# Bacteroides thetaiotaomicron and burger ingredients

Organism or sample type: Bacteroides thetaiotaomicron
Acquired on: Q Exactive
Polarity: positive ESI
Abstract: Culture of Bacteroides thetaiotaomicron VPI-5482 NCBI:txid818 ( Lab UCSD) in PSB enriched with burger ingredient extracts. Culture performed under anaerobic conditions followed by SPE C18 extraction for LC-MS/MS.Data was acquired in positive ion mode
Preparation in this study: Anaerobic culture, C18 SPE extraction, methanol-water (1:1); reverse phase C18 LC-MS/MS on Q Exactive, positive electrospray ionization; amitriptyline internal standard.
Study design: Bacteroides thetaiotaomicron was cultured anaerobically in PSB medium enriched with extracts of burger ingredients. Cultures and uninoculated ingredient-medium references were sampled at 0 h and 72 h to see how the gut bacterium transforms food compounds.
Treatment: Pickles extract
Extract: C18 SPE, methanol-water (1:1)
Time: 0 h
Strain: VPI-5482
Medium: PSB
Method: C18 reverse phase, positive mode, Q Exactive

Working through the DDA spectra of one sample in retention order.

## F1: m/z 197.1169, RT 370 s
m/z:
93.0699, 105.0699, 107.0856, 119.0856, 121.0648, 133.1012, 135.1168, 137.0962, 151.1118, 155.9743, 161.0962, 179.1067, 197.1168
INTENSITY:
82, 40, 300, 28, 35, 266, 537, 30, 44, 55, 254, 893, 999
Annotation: Losses: H2O (water) to 179.1067. C11H16O3, seen as [M+H]+. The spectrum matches Loliolide, CC1(C)CC(O)CC2(C)OC(=O)C=C12 (MSI level 2).

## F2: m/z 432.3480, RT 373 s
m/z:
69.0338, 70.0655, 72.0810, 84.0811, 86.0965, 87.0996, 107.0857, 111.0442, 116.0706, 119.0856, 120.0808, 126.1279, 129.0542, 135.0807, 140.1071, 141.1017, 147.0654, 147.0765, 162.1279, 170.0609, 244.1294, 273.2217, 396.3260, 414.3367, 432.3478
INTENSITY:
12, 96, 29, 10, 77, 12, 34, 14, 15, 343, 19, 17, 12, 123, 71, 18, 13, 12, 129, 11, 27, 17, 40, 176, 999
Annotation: C27H46NO3+; most likely C27H45NO3 as [M+H]+. No structure assigned. (p = 0.96)

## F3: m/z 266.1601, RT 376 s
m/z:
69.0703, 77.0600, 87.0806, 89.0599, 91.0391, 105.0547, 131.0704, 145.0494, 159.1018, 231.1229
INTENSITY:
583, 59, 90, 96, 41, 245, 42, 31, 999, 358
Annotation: Fragment formulas: 231.1229 C11H19O5+, 159.1018 C8H15O3+, 105.0547 C4H9O3+, 89.0599 C4H9O2+, 87.0806 C5H11O+, 69.0703 C5H9+. C11H24NO6+; most likely C11H20O6 as [M+NH4]+. No structure assigned. (p = 0.99)

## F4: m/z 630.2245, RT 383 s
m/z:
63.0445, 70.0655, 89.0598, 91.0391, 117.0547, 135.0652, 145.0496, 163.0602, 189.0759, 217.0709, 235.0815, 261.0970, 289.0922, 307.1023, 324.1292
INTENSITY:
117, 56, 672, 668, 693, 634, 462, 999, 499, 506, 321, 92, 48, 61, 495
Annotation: Fragment formulas: 163.0602 C6H11O5+, 117.0547 C5H9O3+, 89.0598 C4H9O2+. The ion is C24H40NO18+. (p = 0.91)

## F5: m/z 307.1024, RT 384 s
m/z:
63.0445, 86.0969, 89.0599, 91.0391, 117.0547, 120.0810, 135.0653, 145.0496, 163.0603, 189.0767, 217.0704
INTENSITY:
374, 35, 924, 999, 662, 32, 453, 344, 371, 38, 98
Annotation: Peaks explained: 117.0547 C5H9O3+, 91.0391 C3H7O3+, 89.0599 C4H9O2+. The ion is C12H19O9+. (p = 0.95)

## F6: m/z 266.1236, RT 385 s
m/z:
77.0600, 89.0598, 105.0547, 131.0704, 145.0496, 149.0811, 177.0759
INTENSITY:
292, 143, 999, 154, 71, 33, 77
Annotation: Peaks explained: 131.0704 C6H11O3+, 105.0547 C4H9O3+, 77.0600 C3H9O2+. The ion is C10H20NO7+. (p = 0.97)

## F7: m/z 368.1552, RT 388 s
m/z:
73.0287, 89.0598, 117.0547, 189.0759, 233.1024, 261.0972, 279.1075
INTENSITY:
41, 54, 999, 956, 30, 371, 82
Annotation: Fragments: 189.0759 C8H13O5+, 117.0547 C5H9O3+. C14H26NO10+; most likely C14H22O10 as [M+NH4]+. No structure assigned. Likely class: Carboxylic acids and derivatives. (p = 0.99).
Ranked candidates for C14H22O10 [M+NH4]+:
  CC(O)C(=O)OC(C)C(=O)OCCOC(=O)C(C)OC(=O)C(C)O, p=46%
  not listed, p=54%

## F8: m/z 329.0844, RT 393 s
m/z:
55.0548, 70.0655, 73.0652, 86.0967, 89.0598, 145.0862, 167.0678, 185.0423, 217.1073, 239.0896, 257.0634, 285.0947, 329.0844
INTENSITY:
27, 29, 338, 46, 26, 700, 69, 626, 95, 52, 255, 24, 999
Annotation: Fragments: 185.0423 C6H10NaO5+, 145.0862 C7H13O3+. C12H18NaO9+; most likely C12H18O9 as [M+Na]+. No structure assigned. (p = 0.98).
Ranked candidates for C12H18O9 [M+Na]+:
  CC(O)C(=O)OC(C)C(=O)OC(C)C(=O)OC(C)C(=O)O, p=28%
  not listed, p=72%
